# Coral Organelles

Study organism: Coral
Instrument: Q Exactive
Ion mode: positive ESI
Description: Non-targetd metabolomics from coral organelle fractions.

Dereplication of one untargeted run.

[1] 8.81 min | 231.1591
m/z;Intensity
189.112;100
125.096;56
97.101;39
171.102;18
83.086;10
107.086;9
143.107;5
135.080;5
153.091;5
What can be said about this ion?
Likely formula C12H22O4 ([M+H]+, ion C12H23O4+). Class: Fatty Acyls.
Chance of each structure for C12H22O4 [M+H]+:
  9-oxo-9-propan-2-yloxynonanoic acid, CC(C)OC(=O)CCCCCCCC(=O)O (in silico): 6%
  9-oxo-9-propoxynonanoic acid, CCCOC(=O)CCCCCCCC(=O)O (in silico): 5%
  not listed: 89%
Peaks:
  83.086 C6H11+
  97.101 C7H13+
  107.086 C8H11+
  125.096 C8H13O+
  135.080 C9H11O+ (loss of C3H12O3)
  143.107 C8H15O2+ (loss of C4H8O2)
  153.091 C9H13O2+ (loss of C3H10O2)
  171.102 C9H15O3+ (loss of C3H8O)
  189.112 C9H17O4+ (loss of C3H6)

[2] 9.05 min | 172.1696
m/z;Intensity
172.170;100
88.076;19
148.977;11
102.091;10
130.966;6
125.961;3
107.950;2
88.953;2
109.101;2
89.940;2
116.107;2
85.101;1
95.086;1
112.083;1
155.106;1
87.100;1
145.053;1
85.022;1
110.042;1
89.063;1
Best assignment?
Likely formula C10H21NO ([M+H]+, ion C10H22NO+).
Chance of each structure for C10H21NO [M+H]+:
  Decanamide, CCCCCCCCCC(N)=O: 12%
  N,N-Dimethyloctanamide, CCCCCCCC(=O)N(C)C: 7%
  not listed: 81%
Peaks:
  85.101 C6H13+ (loss of C4H9NO)
  88.076 C4H10NO+ (loss of C6H12)
  95.086 C7H11+ (loss of C3H11NO)
  102.091 C5H12NO+ (loss of C5H10)
  109.101 C8H13+ (loss of C2H9NO)
  116.107 C6H14NO+ (loss of C4H8)
  172.170 precursor

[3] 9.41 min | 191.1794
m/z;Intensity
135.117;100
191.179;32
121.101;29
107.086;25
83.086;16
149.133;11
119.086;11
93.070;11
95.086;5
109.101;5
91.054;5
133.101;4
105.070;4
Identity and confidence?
The ion is C14H23+.
Peaks:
  83.086 C6H11+
  91.054 C7H7+
  93.070 C7H9+ (loss of C7H14)
  95.086 C7H11+ (loss of C7H12)
  105.070 C8H9+ (loss of C6H14)
  107.086 C8H11+ (loss of C6H12)
  109.101 C8H13+ (loss of C6H10)
  119.086 C9H11+ (loss of C5H12)
  121.101 C9H13+ (loss of C5H10)
  133.101 C10H13+ (loss of C4H10)
  135.117 C10H15+ (loss of C4H8)
  149.133 C11H17+ (loss of C3H6)
  191.179 precursor

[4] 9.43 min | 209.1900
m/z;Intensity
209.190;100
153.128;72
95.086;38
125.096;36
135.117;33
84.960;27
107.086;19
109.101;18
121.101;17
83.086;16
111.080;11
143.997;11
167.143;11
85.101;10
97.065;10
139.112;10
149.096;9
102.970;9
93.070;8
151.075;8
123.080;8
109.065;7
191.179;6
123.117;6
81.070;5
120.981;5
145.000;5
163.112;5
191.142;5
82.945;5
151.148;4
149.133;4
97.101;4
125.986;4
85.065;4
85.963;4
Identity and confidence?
The ion is C14H25O+.
Peaks:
  81.070 C6H9+
  83.086 C6H11+
  85.065 C5H9O+
  85.101 C6H13+
  93.070 C7H9+
  95.086 C7H11+
  97.065 C6H9O+
  97.101 C7H13+
  107.086 C8H11+
  109.065 C7H9O+
  109.101 C8H13+
  111.080 C7H11O+ (loss of C7H14)
  121.101 C9H13+ (loss of C5H12O)
  123.117 C9H15+ (loss of C5H10O)
  125.096 C8H13O+ (loss of C6H12)
  135.117 C10H15+ (loss of C4H10O)
  139.112 C9H15O+ (loss of C5H10)
  149.133 C11H17+ (loss of C3H8O)
  151.148 C11H19+ (loss of C3H6O)
  153.128 C10H17O+ (loss of C4H8)
  167.143 C11H19O+ (loss of C3H6)
  191.179 C14H23+ (loss of H2O)
  209.190 precursor

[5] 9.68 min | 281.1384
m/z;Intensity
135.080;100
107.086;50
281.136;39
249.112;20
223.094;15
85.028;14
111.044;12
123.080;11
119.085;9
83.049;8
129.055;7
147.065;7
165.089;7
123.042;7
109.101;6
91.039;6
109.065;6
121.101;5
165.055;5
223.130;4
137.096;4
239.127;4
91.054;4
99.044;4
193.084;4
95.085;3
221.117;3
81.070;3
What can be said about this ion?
The ion is C15H21O5+.
Peaks:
  83.049 C5H7O+
  85.028 C4H5O2+
  91.039 C3H7O3+
  107.086 C8H11+
  109.065 C7H9O+
  109.101 C8H13+
  111.044 C6H7O2+
  119.085 C9H11+
  121.101 C9H13+
  129.055 C6H9O3+
  135.080 C9H11O+
  147.065 C6H11O4+
  165.055 C9H9O3+
  249.112 C14H17O4+ (loss of CH4O)
  281.136 precursor

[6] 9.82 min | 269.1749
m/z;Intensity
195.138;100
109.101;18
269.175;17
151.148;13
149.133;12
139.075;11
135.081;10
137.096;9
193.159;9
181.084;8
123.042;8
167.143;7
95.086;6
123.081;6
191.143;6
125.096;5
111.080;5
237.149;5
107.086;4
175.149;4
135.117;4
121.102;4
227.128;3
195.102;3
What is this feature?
The ion is C15H25O4+.
Peaks:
  95.086 C7H11+
  107.086 C8H11+
  109.101 C8H13+
  111.080 C7H11O+
  125.096 C8H13O+
  135.081 C9H11O+
  137.096 C9H13O+
  139.075 C8H11O2+
  149.133 C11H17+
  151.148 C11H19+
  167.143 C11H19O+
  175.149 C13H19+ (loss of C2H6O4)
  191.143 C13H19O+ (loss of C2H6O3)
  193.159 C13H21O+ (loss of C2H4O3)
  195.138 C12H19O2+ (loss of C3H6O2)
  237.149 C14H21O3+ (loss of CH4O)
  269.175 precursor

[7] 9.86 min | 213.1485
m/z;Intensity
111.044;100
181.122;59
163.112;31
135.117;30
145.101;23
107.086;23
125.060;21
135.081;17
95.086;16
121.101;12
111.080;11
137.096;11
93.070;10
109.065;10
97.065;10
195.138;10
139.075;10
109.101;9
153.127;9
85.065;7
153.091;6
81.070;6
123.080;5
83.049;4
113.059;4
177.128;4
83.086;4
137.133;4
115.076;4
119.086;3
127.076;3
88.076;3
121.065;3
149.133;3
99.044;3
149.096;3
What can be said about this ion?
Likely formula C12H20O3 ([M+H]+, ion C12H21O3+).
Peaks:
  81.070 C6H9+
  83.049 C5H7O+
  85.065 C5H9O+
  93.070 C7H9+
  95.086 C7H11+
  97.065 C6H9O+
  107.086 C8H11+
  109.065 C7H9O+
  109.101 C8H13+
  111.044 C6H7O2+
  111.080 C7H11O+
  113.059 C6H9O2+
  121.101 C9H13+ (loss of C3H8O3)
  125.060 C7H9O2+ (loss of C5H12O)
  135.081 C9H11O+ (loss of C3H10O2)
  135.117 C10H15+ (loss of C2H6O3)
  137.096 C9H13O+ (loss of C3H8O2)
  139.075 C8H11O2+ (loss of C4H10O)
  145.101 C11H13+ (loss of CH8O3)
  153.091 C9H13O2+ (loss of C3H8O)
  153.127 C10H17O+ (loss of C2H4O2)
  163.112 C11H15O+ (loss of CH6O2)
  181.122 C11H17O2+ (loss of CH4O)
  195.138 C12H19O2+ (loss of H2O)

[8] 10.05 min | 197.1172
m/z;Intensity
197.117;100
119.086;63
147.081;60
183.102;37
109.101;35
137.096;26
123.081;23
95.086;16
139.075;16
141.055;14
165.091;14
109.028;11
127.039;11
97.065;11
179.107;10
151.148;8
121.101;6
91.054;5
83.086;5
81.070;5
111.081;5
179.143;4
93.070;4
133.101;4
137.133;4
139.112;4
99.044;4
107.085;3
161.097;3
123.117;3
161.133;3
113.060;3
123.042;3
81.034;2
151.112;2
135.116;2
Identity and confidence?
The ion is C11H17O3+.
Peaks:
  81.070 C6H9+
  83.086 C6H11+
  91.054 C7H7+
  93.070 C7H9+
  95.086 C7H11+
  97.065 C6H9O+
  99.044 C5H7O2+ (loss of C6H10O)
  107.085 C8H11+ (loss of C3H6O3)
  109.028 C6H5O2+ (loss of C5H12O)
  109.101 C8H13+ (loss of C3H4O3)
  111.081 C7H11O+ (loss of C4H6O2)
  113.060 C6H9O2+ (loss of C5H8O)
  119.086 C9H11+ (loss of C2H6O3)
  121.101 C9H13+ (loss of C2H4O3)
  123.117 C9H15+ (loss of C2H2O3)
  127.039 C6H7O3+ (loss of C5H10)
  133.101 C10H13+ (loss of CH2O2 + H2O)
  137.096 C9H13O+ (loss of C2H4O2)
  139.075 C8H11O2+ (loss of C3H6O)
  139.112 C9H15O+ (loss of C2H2O2)
  141.055 C7H9O3+ (loss of C4H8)
  147.081 C10H11O+ (loss of CH6O2)
  161.097 C11H13O+ (loss of 2 H2O)
  165.091 C10H13O2+ (loss of CH4O)
  179.107 C11H15O2+ (loss of H2O)
  183.102 C10H15O3+ (loss of CH2)
  197.117 precursor

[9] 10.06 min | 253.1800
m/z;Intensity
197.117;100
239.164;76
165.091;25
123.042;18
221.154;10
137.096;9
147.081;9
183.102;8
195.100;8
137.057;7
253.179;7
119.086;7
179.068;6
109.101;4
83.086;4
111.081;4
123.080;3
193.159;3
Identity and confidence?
The ion is C15H25O3+.
Peaks:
  83.086 C6H11+
  109.101 C8H13+
  119.086 C9H11+
  137.096 C9H13O+
  165.091 C10H13O2+ (loss of C5H12O)
  183.102 C10H15O3+ (loss of C5H10)
  197.117 C11H17O3+ (loss of C4H8)
  221.154 C14H21O2+ (loss of CH4O)
  239.164 C14H23O3+ (loss of CH2)
  253.179 precursor

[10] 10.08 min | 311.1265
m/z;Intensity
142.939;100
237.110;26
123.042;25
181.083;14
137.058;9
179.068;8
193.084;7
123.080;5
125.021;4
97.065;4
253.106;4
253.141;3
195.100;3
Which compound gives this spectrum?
No annotation.

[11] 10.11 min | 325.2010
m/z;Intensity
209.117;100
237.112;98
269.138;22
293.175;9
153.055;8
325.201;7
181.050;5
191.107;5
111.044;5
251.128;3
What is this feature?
Best ion formula, uncertain: C18H29O5+.
Peaks:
  111.044 C6H7O2+
  153.055 C8H9O3+
  181.050 C9H9O4+
  191.107 C12H15O2+
  209.117 C12H17O3+
  237.112 C13H17O4+ (loss of C5H12O)
  269.138 C14H21O5+ (loss of C4H8)
  293.175 C17H25O4+ (loss of CH4O)
  325.201 precursor

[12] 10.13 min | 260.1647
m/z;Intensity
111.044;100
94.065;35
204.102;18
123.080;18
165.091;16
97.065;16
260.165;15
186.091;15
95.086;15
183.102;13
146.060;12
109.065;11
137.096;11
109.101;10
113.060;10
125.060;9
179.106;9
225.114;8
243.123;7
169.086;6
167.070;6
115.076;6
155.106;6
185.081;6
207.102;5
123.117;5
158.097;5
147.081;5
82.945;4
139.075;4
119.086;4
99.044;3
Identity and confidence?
The ion is C16H22NO2+.
Peaks:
  94.065 C6H8N+
  95.086 C7H11+
  97.065 C6H9O+
  109.065 C7H9O+
  109.101 C8H13+
  111.044 C6H7O2+
  113.060 C6H9O2+
  115.076 C6H11O2+
  123.117 C9H15+
  125.060 C7H9O2+
  137.096 C9H13O+
  139.075 C8H11O2+
  146.060 C9H8NO+
  147.081 C10H11O+
  155.106 C9H15O2+
  158.097 C11H12N+
  165.091 C10H13O2+ (loss of C6H9N)
  179.106 C11H15O2+ (loss of C5H7N)
  186.091 C12H12NO+ (loss of C4H10O)
  204.102 C12H14NO2+ (loss of C4H8)
  260.165 precursor

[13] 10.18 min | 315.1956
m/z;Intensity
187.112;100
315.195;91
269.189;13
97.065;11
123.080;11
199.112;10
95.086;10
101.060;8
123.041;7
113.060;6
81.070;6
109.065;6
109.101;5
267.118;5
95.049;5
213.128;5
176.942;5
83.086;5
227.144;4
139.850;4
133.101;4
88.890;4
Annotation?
The ion is C20H27O3+. Class: Prenol lipids.
Peaks:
  81.070 C6H9+
  83.086 C6H11+
  95.049 C6H7O+
  95.086 C7H11+
  97.065 C6H9O+
  101.060 C5H9O2+
  109.065 C7H9O+
  109.101 C8H13+
  113.060 C6H9O2+
  187.112 C13H15O+
  199.112 C14H15O+
  213.128 C15H17O+
  227.144 C16H19O+ (loss of C4H8O2)
  315.195 precursor

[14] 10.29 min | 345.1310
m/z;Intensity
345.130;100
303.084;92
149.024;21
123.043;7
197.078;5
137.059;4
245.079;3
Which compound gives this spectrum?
Likely formula C17H22O6 ([M+Na]+, ion C17H22NaO6+). Class: Benzene and substituted derivatives.
Peaks:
  149.024 C8H5O3+
  197.078 C8H14NaO4+
  303.084 C14H16NaO6+ (loss of C3H6)
  345.130 precursor

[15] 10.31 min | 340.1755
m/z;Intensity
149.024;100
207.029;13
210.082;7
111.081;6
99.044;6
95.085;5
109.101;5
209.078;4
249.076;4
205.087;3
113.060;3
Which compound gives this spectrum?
Likely formula C17H22O6 ([M+NH4]+, ion C17H26NO6+). Class: Benzene and substituted derivatives.
Peaks:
  95.085 C7H11+
  99.044 C5H7O2+
  109.101 C8H13+
  111.081 C7H11O+
  149.024 C8H5O3+

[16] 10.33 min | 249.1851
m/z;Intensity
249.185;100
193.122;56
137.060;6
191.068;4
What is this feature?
The ion is C16H25O2+.
Peaks:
  193.122 C12H17O2+ (loss of C4H8)
  249.185 precursor

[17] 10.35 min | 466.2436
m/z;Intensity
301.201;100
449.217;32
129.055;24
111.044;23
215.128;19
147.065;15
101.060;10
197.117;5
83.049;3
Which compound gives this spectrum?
Likely formula C24H32O8 ([M+NH4]+, ion C24H36NO8+).
Peaks:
  101.060 C5H9O2+
  111.044 C6H7O2+
  129.055 C6H9O3+
  147.065 C6H11O4+
  197.117 C11H17O3+
  215.128 C11H19O4+
  301.201 C16H29O5+
  449.217 C24H33O8+ (loss of NH3)

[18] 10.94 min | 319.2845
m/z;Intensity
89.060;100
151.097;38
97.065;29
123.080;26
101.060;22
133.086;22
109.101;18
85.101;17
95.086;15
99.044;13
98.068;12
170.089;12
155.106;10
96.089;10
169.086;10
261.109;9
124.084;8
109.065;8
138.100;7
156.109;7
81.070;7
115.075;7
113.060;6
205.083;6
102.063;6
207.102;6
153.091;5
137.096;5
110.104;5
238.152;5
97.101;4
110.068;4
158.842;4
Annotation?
Likely formula C18H38O4 ([M+H]+, ion C18H39O4+). Class: Organooxygen compounds.
Chance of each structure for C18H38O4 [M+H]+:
  Triethylene Glycol Monododecyl Ether, CCCCCCCCCCCCOCCOCCOCCO: 30%
  not listed: 70%
Peaks:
  81.070 C6H9+
  85.101 C6H13+
  95.086 C7H11+
  97.065 C6H9O+
  97.101 C7H13+
  99.044 C5H7O2+
  101.060 C5H9O2+
  109.065 C7H9O+
  109.101 C8H13+
  113.060 C6H9O2+
  115.075 C6H11O2+
  137.096 C9H13O+
  151.097 C6H15O4+
  155.106 C9H15O2+

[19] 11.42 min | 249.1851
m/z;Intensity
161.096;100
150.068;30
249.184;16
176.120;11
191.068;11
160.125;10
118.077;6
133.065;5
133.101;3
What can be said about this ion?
The ion is C16H25O2+. Possibly formed in the source.
Peaks:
  133.065 C9H9O+
  150.068 C9H10O2+•
  161.096 C11H13O+ (loss of C5H12O)
  176.120 C12H16O+•
  249.184 precursor
